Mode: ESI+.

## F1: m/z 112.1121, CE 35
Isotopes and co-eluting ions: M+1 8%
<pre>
• 112.112[100] C7H14N+ precursor
• 95.086[58] C7H11+ (NH3 lost)
• 95.061[5]
• 93.070[2]
• 67.055[7] C5H7+ (C2H7N lost)
</pre>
Ion formula C7H14N+; adduct and structure open. Confidence 1.00. It comes off at 21.0 min.

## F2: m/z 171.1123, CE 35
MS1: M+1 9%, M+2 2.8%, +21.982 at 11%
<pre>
• 171.113[100] C8H15N2O2+ precursor
• 154.086[6] C8H12NO2+ (NH3 lost)
• 142.086[3] C7H12NO2+ (CH3N lost)
• 126.091[5] C7H12NO+ (CH3NO lost)
• 125.107[55] C7H13N2+ (CH2O2 lost)
• 114.091[4] C6H12NO+ (C2H3NO lost)
• 108.081[3] C7H10N+ (CH5NO2 lost)
• 89.071[13] C3H9N2O+ (C5H6O lost)
• 83.086[3] C6H11+ (C2H4N2O2 lost)
• 72.045[8] C3H6NO+ (C5H9NO lost)
</pre>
Ion formula C8H15N2O2+; adduct and structure open. Confidence 0.99. It comes off at 21.1 min.

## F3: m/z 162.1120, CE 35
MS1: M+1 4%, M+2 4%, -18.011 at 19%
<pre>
• 162.112[100] C7H16NO3+ precursor
• 139.030[4]
• 103.039[22] C4H7O3+ (C3H9N lost)
• 60.081[11] C3H10N+
</pre>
Ion formula C7H16NO3+; adduct and structure open. Confidence 1.00. It comes off at 20.5 min.

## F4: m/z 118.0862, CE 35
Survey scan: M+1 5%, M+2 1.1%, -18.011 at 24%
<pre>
• 118.086[100] C5H12NO2+ precursor
• 102.127[1]
• 97.008[2]
• 89.885[1]
• 69.882[1]
• 59.074[4]
• 58.066[6] C3H8N+ (C2H4O2 lost)
• 53.946[1]
• 52.920[1]
</pre>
Ion formula C5H12NO2+; adduct and structure open. Class: Carboxylic acids and derivatives. Confidence 1.00. It comes off at 21.0 min.

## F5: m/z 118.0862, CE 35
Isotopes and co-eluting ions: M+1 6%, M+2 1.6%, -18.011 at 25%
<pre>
• 118.086[100] C5H12NO2+ precursor
• 114.889[1]
• 97.008[1]
• 96.024[2]
• 59.074[5]
• 58.066[5] C3H8N+ (C2H4O2 lost)
• 56.996[1] C2HO2+ (C3H11N lost)
</pre>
Ion formula C5H12NO2+; adduct and structure open. Class: Carboxylic acids and derivatives. Confidence 1.00. It comes off at 20.6 min.

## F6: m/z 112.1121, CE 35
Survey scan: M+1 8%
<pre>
• 112.112[100] C7H14N+ precursor
• 95.086[61] C7H11+ (NH3 lost)
• 95.061[5]
• 93.070[2]
• 67.055[7] C5H7+ (C2H7N lost)
</pre>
Ion formula C7H14N+; adduct and structure open. Confidence 1.00. It comes off at 20.7 min.

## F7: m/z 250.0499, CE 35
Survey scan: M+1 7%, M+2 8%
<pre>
• 250.052[31] C7H17KNO4S+ precursor
• 216.860[25]
• 191.141[27]
• 160.967[100] C3H6KO3S+ (C4H11NO lost)
• 97.068[27]
</pre>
Ion formula C7H17KNO4S+; adduct and structure open. This ion alone may not settle the call. Confidence 0.95. It comes off at 20.4 min.

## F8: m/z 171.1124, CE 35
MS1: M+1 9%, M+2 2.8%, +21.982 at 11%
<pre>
• 171.113[100] C8H15N2O2+ precursor
• 154.086[5] C8H12NO2+ (NH3 lost)
• 142.086[4] C7H12NO2+ (CH3N lost)
• 126.091[3] C7H12NO+ (CH3NO lost)
• 125.107[47] C7H13N2+ (CH2O2 lost)
• 114.092[5] C6H12NO+ (C2H3NO lost)
• 108.081[3] C7H10N+ (CH5NO2 lost)
• 89.071[10] C3H9N2O+ (C5H6O lost)
• 83.086[2] C6H11+ (C2H4N2O2 lost)
• 72.045[7] C3H6NO+ (C5H9NO lost)
</pre>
Ion formula C8H15N2O2+; adduct and structure open. Confidence 0.99. It comes off at 20.7 min.

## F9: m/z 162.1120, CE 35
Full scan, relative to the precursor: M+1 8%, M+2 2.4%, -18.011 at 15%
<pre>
• 162.112[100] C7H16NO3+ precursor
• 103.039[25] C4H7O3+ (C3H9N lost)
• 102.091[7] C5H12NO+ (C2H4O2 lost)
• 92.969[2]
• 85.029[3] C4H5O2+ (C3H11NO lost)
• 60.081[13] C3H10N+
</pre>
Ion formula C7H16NO3+; adduct and structure open. Confidence 1.00. It comes off at 20.9 min.

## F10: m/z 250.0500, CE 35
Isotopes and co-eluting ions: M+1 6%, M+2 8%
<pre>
• 250.050[72] C7H17KNO4S+ precursor
• 160.967[100] C3H6KO3S+ (C4H11NO lost)
• 125.019[43]
• 83.959[32]
</pre>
Ion formula C7H17KNO4S+; adduct and structure open. This ion alone may not settle the call. Confidence 0.96. It comes off at 20.8 min.

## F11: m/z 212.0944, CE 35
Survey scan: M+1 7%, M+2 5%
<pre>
• 212.095[100] C7H18NO4S+ precursor
• 168.068[4] C5H14NO3S+ (C2H4O lost)
• 164.037[1]
• 123.011[8] C3H7O3S+ (C4H11NO lost)
• 90.092[13] C4H12NO+
• 88.076[1] C4H10NO+
• 72.081[4] C4H10N+
• 58.066[1] C3H8N+
</pre>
Ion formula C7H18NO4S+; adduct and structure open. Class: Organic sulfonic acids and derivatives. Confidence 1.00. It comes off at 21.0 min.

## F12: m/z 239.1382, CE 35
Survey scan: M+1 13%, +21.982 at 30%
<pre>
• 239.139[22] C12H19N2O3+ precursor
• 221.129[4]
• 212.128[16] C11H18NO3+ (HCN lost)
• 193.133[100] C11H17N2O+ (CH2O2 lost)
• 176.107[6] C11H14NO+ (CH5NO2 lost)
• 166.123[6] C10H16NO+ (C2H3NO2 lost)
• 165.138[17] C10H17N2+ (C2H2O3 lost)
• 164.107[4] C10H14NO+ (C2H5NO2 lost)
• 148.113[3]
• 110.060[3]
</pre>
Ion formula C12H19N2O3+; adduct and structure open. Class: Carboxylic acids and derivatives. Confidence 0.98. It comes off at 20.7 min.
Ranked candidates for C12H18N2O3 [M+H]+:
- O=C(O)C1C2CNCC(C2)C2CCCC(=O)N21, p=0.04
- 2-amino-6-(2-formyl-5-methylpyrrol-1-yl)hexanoic acid, Cc1ccc(C=O)n1CCCCC(N)C(=O)O (in silico), p=0.04
- O=C(O)C1CC2(CN1)CC1(CCCC1)NC2=O, p=0.03
- none of these, p=0.89

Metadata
Sample origin: Mus musculus
Acquired on: Thermo Q Exactive Orbitrap
Sample: material: placenta; genotype: Akita (diabetic dam); method: HILIC, polarity switching, 13C-glucose tracing; chromatography: HILIC; SeQuant ZIC-HILIC (150 x 2.1mm,5um)
Study: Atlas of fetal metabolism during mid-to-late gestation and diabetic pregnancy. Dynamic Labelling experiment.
